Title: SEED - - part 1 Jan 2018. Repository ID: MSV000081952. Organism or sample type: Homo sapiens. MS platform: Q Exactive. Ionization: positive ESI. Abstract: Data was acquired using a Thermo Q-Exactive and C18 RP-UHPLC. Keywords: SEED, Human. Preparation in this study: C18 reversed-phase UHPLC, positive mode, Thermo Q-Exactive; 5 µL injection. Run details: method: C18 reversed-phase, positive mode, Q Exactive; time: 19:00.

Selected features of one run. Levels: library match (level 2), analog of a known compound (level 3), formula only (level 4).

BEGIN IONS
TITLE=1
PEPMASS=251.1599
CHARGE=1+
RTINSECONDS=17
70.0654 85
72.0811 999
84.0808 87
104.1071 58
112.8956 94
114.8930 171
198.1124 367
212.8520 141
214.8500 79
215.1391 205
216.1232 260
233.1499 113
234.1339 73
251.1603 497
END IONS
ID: Ion C10H23N2O5+, likely [M+H]+ of C10H22N2O5; structure open. Likely class: Organooxygen compounds. (p = 0.96).
Fragment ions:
  70.0654 C4H8N+
  72.0811 C4H10N+
  84.0808 C5H10N+
  104.1071 C5H14NO+
  198.1124 C10H16NO3+ loss of 2 H2O + NH3
  215.1391 C10H19N2O3+ loss of 2 H2O
  216.1232 C10H18NO4+ loss of H2O + NH3
  233.1499 C10H21N2O4+ loss of H2O
  234.1339 C10H20NO5+ loss of NH3
  251.1603 C10H23N2O5+ precursor
Chance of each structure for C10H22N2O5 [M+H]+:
  NCCCCNCC(=O)C(O)C(O)C(O)CO (in silico) 5%
  NCCCCNC1C(O)OC(CO)C(O)C1O (in silico) 4%
  NCCCCNCC1(O)OC(CO)C(O)C1O (in silico) 4%
  NCCCCNC(C=O)C(O)C(O)C(O)CO (in silico) 3%
  none of these 84%

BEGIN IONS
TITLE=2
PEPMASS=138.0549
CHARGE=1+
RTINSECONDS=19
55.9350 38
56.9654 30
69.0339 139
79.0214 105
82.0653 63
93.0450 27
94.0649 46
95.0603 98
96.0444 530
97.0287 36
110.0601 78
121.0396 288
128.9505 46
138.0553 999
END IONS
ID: The ion is C7H8NO2+. Another ion of the same compound would help confirm this. (p = 0.95).
Fragment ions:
  69.0339 C4H5O+ loss of C3H3NO
  82.0653 C5H8N+ loss of C2O2
  94.0649 C6H8N+ loss of CO2
  96.0444 C5H6NO+ loss of C2H2O
  97.0287 C5H5O2+ loss of C2H3N
  110.0601 C6H8NO+ loss of CO
  138.0553 C7H8NO2+ precursor

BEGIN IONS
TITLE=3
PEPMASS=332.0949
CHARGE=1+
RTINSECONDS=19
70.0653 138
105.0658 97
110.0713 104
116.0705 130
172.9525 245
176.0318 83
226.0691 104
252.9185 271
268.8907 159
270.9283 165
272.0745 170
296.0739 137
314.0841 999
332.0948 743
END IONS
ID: Ion C11H19NNaO9+, likely [M+Na]+ of C11H19NO9; structure open. (p = 0.97).
Fragment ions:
  70.0653 C4H8N+
  116.0705 C5H10NO2+
  226.0691 C8H13NNaO5+
  272.0745 C9H15NNaO7+ loss of C2H4O2
  314.0841 C11H17NNaO8+ loss of H2O
  332.0948 C11H19NNaO9+ precursor
Chance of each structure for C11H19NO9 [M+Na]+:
  N-acetylneuraminate, CC(=O)NC1C(O)CC(O)(C(=O)O)OC1C(O)C(O)CO 25%
  CC(=O)N(O)C1C(O)CC(O)(C(=O)O)OC1CC(O)CO 7%
  CC(=O)NC(O)(CC(=O)C(=O)O)CC(O)C(O)C(O)CO 5%
  CC(=O)NC1C(O)CC(O)(C(=O)O)OC(C(O)CO)C1O 5%
  none of these 58%

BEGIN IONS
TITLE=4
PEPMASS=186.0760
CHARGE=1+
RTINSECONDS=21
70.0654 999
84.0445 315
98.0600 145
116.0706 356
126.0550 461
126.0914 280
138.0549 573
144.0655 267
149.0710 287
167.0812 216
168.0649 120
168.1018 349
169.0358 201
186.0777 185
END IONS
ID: The ion is C8H12NO4+. (p = 1.00).
Fragment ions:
  70.0654 C4H8N+
  84.0445 C4H6NO+
  98.0600 C5H8NO+ loss of C3H4O3
  116.0706 C5H10NO2+ loss of C3H2O2
  126.0550 C6H8NO2+ loss of C2H4O2
  138.0549 C7H8NO2+ loss of CH4O2
  144.0655 C6H10NO3+ loss of C2H2O
  168.0649 C8H10NO3+ loss of H2O
  186.0777 C8H12NO4+ precursor
Chance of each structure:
  N-acetylglucosamine, CC(=O)NC1C(O)OC(CO)C(O)C1O as [M+H-2H2O]+ 17%
  N-Acetyl-D-Mannosamine, CC(=O)NC(C=O)C(O)C(O)C(O)CO as [M+H-2H2O]+ 5%
  CC(=O)NC1C2OCC(O2)C(O)C1O as [M+H-H2O]+ 3%
  none of these 75%

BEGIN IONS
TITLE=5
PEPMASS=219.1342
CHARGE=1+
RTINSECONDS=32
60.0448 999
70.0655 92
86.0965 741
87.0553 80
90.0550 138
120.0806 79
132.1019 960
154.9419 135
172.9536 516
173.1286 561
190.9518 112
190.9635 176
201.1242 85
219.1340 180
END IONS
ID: Tentative: Serylleucine (C9H18N2O4, [M+H]+), CC(C)CC(NC(=O)C(N)CO)C(=O)O, or a close isomer. Belongs to Organic acids and derivatives / Carboxylic acids and derivatives.
Fragment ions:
  60.0448 C2H6NO+
  70.0655 C4H8N+
  86.0965 C5H12N+
  87.0553 C3H7N2O+
  90.0550 C3H8NO2+
  132.1019 C6H14NO2+ loss of C3H5NO2
  173.1286 C8H17N2O2+ loss of CH2O2
  201.1242 C9H17N2O3+ loss of H2O
  219.1340 C9H19N2O4+ precursor

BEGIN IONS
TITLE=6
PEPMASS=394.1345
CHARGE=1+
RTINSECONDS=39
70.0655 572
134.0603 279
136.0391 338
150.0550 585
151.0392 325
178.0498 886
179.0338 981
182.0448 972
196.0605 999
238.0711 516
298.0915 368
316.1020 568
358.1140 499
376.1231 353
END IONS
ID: The ion is C15H24NO11+. (p = 1.00).
Fragment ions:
  70.0655 C4H8N+
  134.0603 C8H8NO+
  136.0391 C7H6NO2+
  150.0550 C8H8NO2+
  151.0392 C8H7O3+
  178.0498 C9H8NO3+
  179.0338 C9H7O4+
  182.0448 C8H8NO4+
  196.0605 C9H10NO4+
  298.0915 C13H16NO7+ loss of C2H8O4
  316.1020 C13H18NO8+ loss of C2H6O3
  358.1140 C15H20NO9+ loss of 2 H2O
  376.1231 C15H22NO10+ loss of H2O

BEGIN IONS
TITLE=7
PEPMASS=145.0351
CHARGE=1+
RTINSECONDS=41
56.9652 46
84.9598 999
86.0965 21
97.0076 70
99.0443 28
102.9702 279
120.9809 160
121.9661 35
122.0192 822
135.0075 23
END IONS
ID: Unassigned.

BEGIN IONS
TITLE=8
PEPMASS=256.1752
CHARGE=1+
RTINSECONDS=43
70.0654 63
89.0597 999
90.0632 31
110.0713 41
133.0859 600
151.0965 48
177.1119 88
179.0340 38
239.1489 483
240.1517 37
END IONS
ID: The ion is C10H26NO6+. Likely class: Organooxygen compounds. (p = 1.00).
Fragment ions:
  89.0597 C4H9O2+
  133.0859 C6H13O3+
  151.0965 C6H15O4+
  177.1119 C8H17O4+ loss of C2H9NO2
  239.1489 C10H23O6+ loss of NH3

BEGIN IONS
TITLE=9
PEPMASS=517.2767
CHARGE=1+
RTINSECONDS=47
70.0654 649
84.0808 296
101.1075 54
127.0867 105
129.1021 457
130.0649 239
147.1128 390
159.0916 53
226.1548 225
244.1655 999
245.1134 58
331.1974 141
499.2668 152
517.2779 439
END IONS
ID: Ion C25H37N6O6+, likely [M+H]+ of C25H36N6O6; structure open. Likely class: Polypeptides. (p = 0.97).
Fragment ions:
  70.0654 C4H8N+
  84.0808 C5H10N+
  101.1075 C5H13N2+
  127.0867 C6H11N2O+
  129.1021 C6H13N2O+
  130.0649 C9H8N+
  147.1128 C6H15N2O2+
  159.0916 C10H11N2+
  226.1548 C11H20N3O2+
  244.1655 C11H22N3O3+
  245.1134 C10H17N2O5+
  331.1974 C14H27N4O5+
  499.2668 C25H35N6O5+ loss of H2O
  517.2779 C25H37N6O6+ precursor
Chance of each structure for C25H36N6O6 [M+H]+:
  NCCCCC(NC(=O)C1CCCN1C(=O)C(CO)NC(=O)C(N)Cc1c[nH]c2ccccc12)C(=O)O (in silico) 20%
  none of these 80%

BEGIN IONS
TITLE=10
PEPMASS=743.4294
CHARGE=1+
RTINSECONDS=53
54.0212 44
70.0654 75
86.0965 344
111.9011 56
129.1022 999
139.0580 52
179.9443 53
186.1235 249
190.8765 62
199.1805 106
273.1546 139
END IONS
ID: The ion is C33H59N8O11+. (p = 0.97).
Fragment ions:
  70.0654 C4H8N+
  86.0965 C5H12N+
  129.1022 C6H13N2O+
  186.1235 C8H16N3O2+
  199.1805 C11H23N2O+

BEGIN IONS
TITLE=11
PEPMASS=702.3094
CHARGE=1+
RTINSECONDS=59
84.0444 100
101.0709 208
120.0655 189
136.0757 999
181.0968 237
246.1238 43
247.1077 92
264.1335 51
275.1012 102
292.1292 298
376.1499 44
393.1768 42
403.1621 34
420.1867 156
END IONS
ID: Ion C32H44N7O11+, likely [M+H]+ of C32H43N7O11; structure open. Likely class: Polypeptides. (p = 0.98).
Fragment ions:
  84.0444 C4H6NO+
  101.0709 C4H9N2O+
  120.0655 C4H10NO3+
  136.0757 C8H10NO+
  181.0968 C9H13N2O2+
  246.1238 C13H16N3O2+
  247.1077 C13H15N2O3+
  264.1335 C13H18N3O3+
  275.1012 C12H13N5O3+•
  292.1292 C14H18N3O4+
  376.1499 C18H22N3O6+
Chance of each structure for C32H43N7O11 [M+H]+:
  CC(O)C(NC(=O)C(Cc1ccc(O)cc1)NC(=O)C(CCC(N)=O)NC(=O)C(CCC(N)=O)NC(=O)C(N)Cc1ccc(O)cc1)C(=O)O (in silico) 22%
  none of these 78%

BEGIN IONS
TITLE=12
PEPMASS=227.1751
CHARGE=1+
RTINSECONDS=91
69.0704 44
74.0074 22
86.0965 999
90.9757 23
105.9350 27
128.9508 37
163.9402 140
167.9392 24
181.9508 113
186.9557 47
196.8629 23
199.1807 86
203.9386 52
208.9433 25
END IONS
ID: The ion is C12H23N2O2+. Likely class: Carboxylic acids and derivatives. (p = 0.92).
Fragment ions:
  69.0704 C5H9+
  86.0965 C5H12N+
  199.1807 C11H23N2O+ loss of CO
Chance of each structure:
  Leucylleucine, CC(C)CC(N)C(=O)NC(CC(C)C)C(=O)O as [M+H-H2O]+ 18%
  Cyclo(L-leucyl-leucyl), CC(C)CC1NC(=O)C(CC(C)C)NC1=O as [M+H]+ 9%
  none of these 73%
